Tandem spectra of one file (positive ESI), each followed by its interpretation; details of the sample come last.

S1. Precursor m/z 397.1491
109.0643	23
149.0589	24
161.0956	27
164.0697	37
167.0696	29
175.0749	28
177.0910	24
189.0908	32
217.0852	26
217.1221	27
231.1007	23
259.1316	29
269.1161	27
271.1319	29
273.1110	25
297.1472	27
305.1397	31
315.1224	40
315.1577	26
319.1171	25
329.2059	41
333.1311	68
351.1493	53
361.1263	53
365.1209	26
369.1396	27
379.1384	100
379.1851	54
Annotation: Composition C19H25O9+; not identified further. RT 3.9 min.
Annotated peaks: 379.1384 = C19H23O8+ (H2O lost); 365.1209 = C18H21O8+ (CH4O lost); 361.1263 = C19H21O7+ (2 H2O lost); 333.1311 = C18H21O6+ (CH2O2 + H2O lost); 319.1171 = C17H19O6+ (C2H6O3 lost); 315.1224 = C18H19O5+ (CH6O4 lost); 273.1110 = C16H17O4+; 271.1319 = C17H19O3+; 269.1161 = C17H17O3+; 259.1316 = C16H19O3+; 231.1007 = C14H15O3+; 217.1221 = C14H17O2+; 217.0852 = C13H13O3+; 189.0908 = C12H13O2+; 177.0910 = C11H13O2+; 175.0749 = C11H11O2+; 167.0696 = C9H11O3+; 161.0956 = C11H13O+; 149.0589 = C9H9O2+; 109.0643 = C7H9O+

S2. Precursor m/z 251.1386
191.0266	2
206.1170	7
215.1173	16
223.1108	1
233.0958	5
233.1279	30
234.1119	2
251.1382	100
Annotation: Composition C13H19N2O3+; not identified further. RT 2.5 min.
Annotated peaks: 251.1382 = C13H19N2O3+ (precursor); 234.1119 = C13H16NO3+ (NH3 lost); 233.1279 = C13H17N2O2+ (H2O lost); 215.1173 = C13H15N2O+ (2 H2O lost); 206.1170 = C12H16NO2+ (CH3NO lost)

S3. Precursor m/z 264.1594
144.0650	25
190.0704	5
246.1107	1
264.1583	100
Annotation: Composition C15H22NO3+; not identified further. RT 1.1 min.
Annotated peaks: 264.1583 = C15H22NO3+ (precursor); 144.0650 = C6H10NO3+

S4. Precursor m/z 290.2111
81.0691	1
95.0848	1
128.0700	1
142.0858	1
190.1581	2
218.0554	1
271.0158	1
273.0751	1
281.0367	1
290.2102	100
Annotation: C18H28NO2+; most likely C18H27NO2 as [M+H]+. No structure assigned. RT 4.4 min.
Annotated peaks: 290.2102 = C18H28NO2+ (precursor); 190.1581 = C13H20N+; 142.0858 = C7H12NO2+; 128.0700 = C6H10NO2+; 95.0848 = C7H11+; 81.0691 = C6H9+

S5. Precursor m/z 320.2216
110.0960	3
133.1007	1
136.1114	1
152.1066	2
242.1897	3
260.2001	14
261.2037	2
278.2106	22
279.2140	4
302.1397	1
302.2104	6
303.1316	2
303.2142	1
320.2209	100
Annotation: Composition C19H30NO3+; not identified further. RT 3.9 min.
Annotated peaks: 320.2209 = C19H30NO3+ (precursor); 302.2104 = C19H28NO2+ (H2O lost); 278.2106 = C17H28NO2+ (C2H2O lost); 260.2001 = C17H26NO+ (C2H4O2 lost); 242.1897 = C17H24N+ (C2H6O3 lost); 152.1066 = C9H14NO+; 136.1114 = C9H14N+; 133.1007 = C10H13+; 110.0960 = C7H12N+

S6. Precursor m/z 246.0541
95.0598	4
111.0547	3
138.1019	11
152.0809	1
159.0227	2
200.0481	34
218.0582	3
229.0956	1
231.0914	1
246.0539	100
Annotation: Best formula C8H11N3O4S as [M+H]+; not identified further. RT 1.2 min.
Annotated peaks: 246.0539 = C8H12N3O4S+ (precursor); 218.0582 = C7H12N3O3S+ (CO lost); 200.0481 = C7H10N3O2S+ (CH2O2 lost); 152.0809 = C7H10N3O+ (CH2O3S lost); 138.1019 = C7H12N3+; 111.0547 = C5H7N2O+; 95.0598 = C5H7N2+

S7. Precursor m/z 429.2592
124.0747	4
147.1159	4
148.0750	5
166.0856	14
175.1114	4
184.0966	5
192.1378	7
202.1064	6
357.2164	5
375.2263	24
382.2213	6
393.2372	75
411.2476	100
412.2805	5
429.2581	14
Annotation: C21H37N2O7+; most likely C21H36N2O7 as [M+H]+. No structure assigned. RT 3.7 min.
Annotated peaks: 429.2581 = C21H37N2O7+ (precursor); 411.2476 = C21H35N2O6+ (H2O lost); 393.2372 = C21H33N2O5+ (2 H2O lost); 382.2213 = C20H32NO6+ (CH5NO lost); 375.2263 = C21H31N2O4+ (3 H2O lost); 357.2164 = C21H29N2O3+ (H8O4 lost); 202.1064 = C9H16NO4+; 192.1378 = C12H18NO+; 184.0966 = C9H14NO3+; 175.1114 = C12H15O+; 166.0856 = C9H12NO2+; 148.0750 = C9H10NO+; 147.1159 = C11H15+; 124.0747 = C7H10NO+

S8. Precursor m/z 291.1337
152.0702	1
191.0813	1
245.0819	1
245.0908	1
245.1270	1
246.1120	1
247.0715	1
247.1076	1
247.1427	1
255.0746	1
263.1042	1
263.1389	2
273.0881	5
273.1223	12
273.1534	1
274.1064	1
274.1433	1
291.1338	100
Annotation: Composition C15H19N2O4+; not identified further. RT 2.0 min.
Annotated peaks: 291.1338 = C15H19N2O4+ (precursor); 274.1064 = C15H16NO4+ (NH3 lost); 273.1223 = C15H17N2O3+ (H2O lost); 247.1427 = C14H19N2O2+ (CO2 lost); 247.1076 = C13H15N2O3+ (C2H4O lost); 246.1120 = C14H16NO3+ (CH3NO lost); 245.1270 = C14H17N2O2+ (CH2O2 lost); 245.0908 = C13H13N2O3+ (C2H6O lost); 191.0813 = C10H11N2O2+; 152.0702 = C8H10NO2+

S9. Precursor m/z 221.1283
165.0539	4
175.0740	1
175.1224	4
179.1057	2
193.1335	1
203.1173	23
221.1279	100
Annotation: C12H17N2O2+; most likely C12H16N2O2 as [M+H]+. No structure assigned. RT 2.0 min.
Chance of each structure for C12H16N2O2 [M+H]+: 0.16 4-(5,6,7,8-tetrahydro-1,8-naphthyridin-2-yl)butanoic acid, O=C(O)CCCc1ccc2c(n1)NCCC2; 0.84 other
Annotated peaks: 221.1279 = C12H17N2O2+ (precursor); 203.1173 = C12H15N2O+ (H2O lost); 193.1335 = C11H17N2O+ (CO lost); 179.1057 = C11H15O2+ (CH2N2 lost); 175.1224 = C11H15N2+ (CH2O2 lost); 175.0740 = C11H11O2+ (CH6N2 lost)

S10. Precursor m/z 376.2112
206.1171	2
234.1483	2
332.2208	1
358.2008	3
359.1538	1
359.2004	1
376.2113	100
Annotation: C21H30NO5+; most likely C21H29NO5 as [M+H]+. No structure assigned. RT 4.3 min.
Chance of each structure for C21H29NO5 [M+H]+: 0.46 CCC1C2C(CCCN3C(C4CCC(=O)O4)CCC23)OC12C=C(C)C(=O)O2; 0.54 other
Annotated peaks: 376.2113 = C21H30NO5+ (precursor); 358.2008 = C21H28NO4+ (H2O lost); 332.2208 = C20H30NO3+ (CO2 lost); 234.1483 = C14H20NO2+; 206.1171 = C12H16NO2+

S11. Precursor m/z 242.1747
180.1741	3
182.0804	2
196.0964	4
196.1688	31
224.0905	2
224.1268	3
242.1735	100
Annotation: C13H24NO3+; most likely C13H23NO3 as [M+H]+. No structure assigned. Class: Carboxylic acids and derivatives. RT 3.2 min.
Annotated peaks: 242.1735 = C13H24NO3+ (precursor); 196.1688 = C12H22NO+ (CH2O2 lost); 180.1741 = C12H22N+ (CH2O3 lost)

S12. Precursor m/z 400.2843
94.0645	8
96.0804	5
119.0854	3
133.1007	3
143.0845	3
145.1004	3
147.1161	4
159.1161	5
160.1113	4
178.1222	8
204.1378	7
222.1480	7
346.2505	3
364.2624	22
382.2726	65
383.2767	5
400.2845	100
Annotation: C25H38NO3+; most likely C25H37NO3 as [M+H]+. No structure assigned. RT 3.6 min.
Annotated peaks: 400.2845 = C25H38NO3+ (precursor); 382.2726 = C25H36NO2+ (H2O lost); 364.2624 = C25H34NO+ (2 H2O lost); 346.2505 = C25H32N+ (3 H2O lost); 222.1480 = C13H20NO2+; 204.1378 = C13H18NO+; 178.1222 = C11H16NO+; 160.1113 = C11H14N+; 159.1161 = C12H15+; 147.1161 = C11H15+; 145.1004 = C11H13+; 143.0845 = C11H11+; 133.1007 = C10H13+; 119.0854 = C9H11+; 96.0804 = C6H10N+; 94.0645 = C6H8N+

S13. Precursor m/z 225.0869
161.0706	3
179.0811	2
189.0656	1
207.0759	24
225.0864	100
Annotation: C10H13N2O4+; most likely C10H12N2O4 as [M+H]+. No structure assigned. RT 2.6 min.
Annotated peaks: 225.0864 = C10H13N2O4+ (precursor); 207.0759 = C10H11N2O3+ (H2O lost); 189.0656 = C10H9N2O2+ (2 H2O lost); 179.0811 = C9H11N2O2+ (CH2O2 lost); 161.0706 = C9H9N2O+ (CH2O2 + H2O lost)

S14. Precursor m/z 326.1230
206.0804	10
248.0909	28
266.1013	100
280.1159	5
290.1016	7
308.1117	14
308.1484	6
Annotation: C15H20NO7+; most likely C15H19NO7 as [M+H]+. No structure assigned. RT 3.3 min.
Annotated peaks: 308.1117 = C15H18NO6+ (H2O lost); 290.1016 = C15H16NO5+ (2 H2O lost); 280.1159 = C14H18NO5+ (CH2O2 lost); 266.1013 = C13H16NO5+ (C2H4O2 lost); 248.0909 = C13H14NO4+ (C2H6O3 lost); 206.0804 = C11H12NO3+

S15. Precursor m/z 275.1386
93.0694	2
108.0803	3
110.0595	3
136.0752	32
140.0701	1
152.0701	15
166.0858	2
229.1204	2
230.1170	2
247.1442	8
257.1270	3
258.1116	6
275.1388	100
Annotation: C15H19N2O3+; most likely C15H18N2O3 as [M+H]+. No structure assigned. RT 4.7 min.
Annotated peaks: 275.1388 = C15H19N2O3+ (precursor); 258.1116 = C15H16NO3+ (NH3 lost); 257.1270 = C15H17N2O2+ (H2O lost); 230.1170 = C14H16NO2+ (CH3NO lost); 166.0858 = C9H12NO2+; 152.0701 = C8H10NO2+; 140.0701 = C7H10NO2+; 136.0752 = C8H10NO+; 110.0595 = C6H8NO+; 108.0803 = C7H10N+; 93.0694 = C7H9+

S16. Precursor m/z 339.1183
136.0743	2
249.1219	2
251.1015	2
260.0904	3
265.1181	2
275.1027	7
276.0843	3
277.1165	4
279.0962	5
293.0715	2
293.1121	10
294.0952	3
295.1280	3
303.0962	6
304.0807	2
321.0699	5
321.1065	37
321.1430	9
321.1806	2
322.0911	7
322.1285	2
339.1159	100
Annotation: C15H19N2O7+; most likely C15H18N2O7 as [M+H]+. No structure assigned. RT 1.2 min.
Annotated peaks: 339.1159 = C15H19N2O7+ (precursor); 322.0911 = C15H16NO7+ (NH3 lost); 321.1065 = C15H17N2O6+ (H2O lost); 304.0807 = C15H14NO6+ (H2O + NH3 lost); 303.0962 = C15H15N2O5+ (2 H2O lost); 295.1280 = C14H19N2O5+ (CO2 lost); 294.0952 = C14H16NO6+ (CH3NO lost); 293.1121 = C14H17N2O5+ (CH2O2 lost); 279.0962 = C13H15N2O5+ (C2H4O2 lost); 277.1165 = C14H17N2O4+ (CH2O3 lost); 265.1181 = C13H17N2O4+ (C2H2O3 lost); 260.0904 = C14H14NO4+ (CH5NO3 lost); 251.1015 = C12H15N2O4+ (C3H4O3 lost); 249.1219 = C13H17N2O3+ (C2H2O4 lost); 136.0743 = C8H10NO+

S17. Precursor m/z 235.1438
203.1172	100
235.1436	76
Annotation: C13H19N2O2+; most likely C13H18N2O2 as [M+H]+. No structure assigned. RT 3.1 min.
Annotated peaks: 235.1436 = C13H19N2O2+ (precursor); 203.1172 = C12H15N2O+ (CH4O lost)

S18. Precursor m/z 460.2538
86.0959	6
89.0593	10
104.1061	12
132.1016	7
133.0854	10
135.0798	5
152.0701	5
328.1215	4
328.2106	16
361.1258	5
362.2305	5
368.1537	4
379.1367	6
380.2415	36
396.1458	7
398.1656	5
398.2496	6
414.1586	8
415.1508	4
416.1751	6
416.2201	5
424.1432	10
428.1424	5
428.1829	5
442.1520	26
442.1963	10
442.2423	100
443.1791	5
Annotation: C22H38NO9+ fits the precursor and fragments; [M+H]+ of C22H37NO9. Structure not assigned. RT 3.2 min.
Annotated peaks: 442.2423 = C22H36NO8+ (H2O lost); 380.2415 = C21H34NO5+ (CH4O4 lost); 362.2305 = C21H32NO4+ (CH6O5 lost); 328.2106 = C17H30NO5+; 152.0701 = C8H10NO2+; 135.0798 = C9H11O+; 133.0854 = C6H13O3+; 132.1016 = C6H14NO2+; 104.1061 = C5H14NO+; 89.0593 = C4H9O2+; 86.0959 = C5H12N+

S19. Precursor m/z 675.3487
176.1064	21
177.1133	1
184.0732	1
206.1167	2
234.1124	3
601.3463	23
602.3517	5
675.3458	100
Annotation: Unknown. RT 4.9 min.

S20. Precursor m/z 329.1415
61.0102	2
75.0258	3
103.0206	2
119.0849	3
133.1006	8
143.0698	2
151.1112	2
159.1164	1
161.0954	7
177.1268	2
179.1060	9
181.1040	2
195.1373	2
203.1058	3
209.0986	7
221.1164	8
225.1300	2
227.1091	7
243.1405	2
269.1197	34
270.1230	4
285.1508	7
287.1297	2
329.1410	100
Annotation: The ion is best explained as C16H25O5S+. RT 3.1 min.
Annotated peaks: 329.1410 = C16H25O5S+ (precursor); 287.1297 = C14H23O4S+ (C2H2O lost); 285.1508 = C15H25O3S+ (CO2 lost); 269.1197 = C14H21O3S+ (C2H4O2 lost); 243.1405 = C13H23O2S+ (C3H2O3 lost); 227.1091 = C12H19O2S+; 225.1300 = C13H21OS+; 221.1164 = C13H17O3+; 209.0986 = C12H17OS+; 203.1058 = C13H15O2+; 195.1373 = C12H19O2+; 181.1040 = C11H17S+; 179.1060 = C11H15O2+; 177.1268 = C12H17O+; 161.0954 = C11H13O+; 159.1164 = C12H15+; 151.1112 = C10H15O+; 143.0698 = C7H11O3+; 133.1006 = C10H13+; 119.0849 = C9H11+; 103.0206 = C4H7OS+; 75.0258 = C3H7S+; 61.0102 = C2H5S+

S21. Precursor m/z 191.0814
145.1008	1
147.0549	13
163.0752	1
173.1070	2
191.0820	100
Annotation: Composition C10H11N2O2+; not identified further. RT 3.1 min.
Chance of each structure for C10H10N2O2 [M+H]+: 0.22 3-(2-Hydroxyethyl)quinazolin-4(3H)-one, O=c1c2ccccc2ncn1CCO; 0.78 other
Annotated peaks: 191.0820 = C10H11N2O2+ (precursor); 147.0549 = C8H7N2O+ (C2H4O lost)

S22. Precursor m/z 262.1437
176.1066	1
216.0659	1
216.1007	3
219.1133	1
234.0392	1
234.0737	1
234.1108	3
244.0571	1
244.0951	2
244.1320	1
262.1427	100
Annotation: Composition C15H20NO3+; not identified further. This ion alone may not settle the call. RT 2.0 min.
Annotated peaks: 262.1427 = C15H20NO3+ (precursor); 244.1320 = C15H18NO2+ (H2O lost); 234.1108 = C13H16NO3+ (C2H4 lost); 216.1007 = C13H14NO2+ (C2H6O lost); 176.1066 = C11H14NO+ (C4H6O2 lost)

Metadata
Source given for the study: environmental samples
Acquired on: LTQ Orbitrap Elite
Run details: extract: PPL solid-phase extraction; method: LC-MS/MS positive mode, LTQ Orbitrap Elite; material: seawater or river water; latitude and longitude as deposited: 32.87 N, 117.26 W; setting: pier ocean water
Study: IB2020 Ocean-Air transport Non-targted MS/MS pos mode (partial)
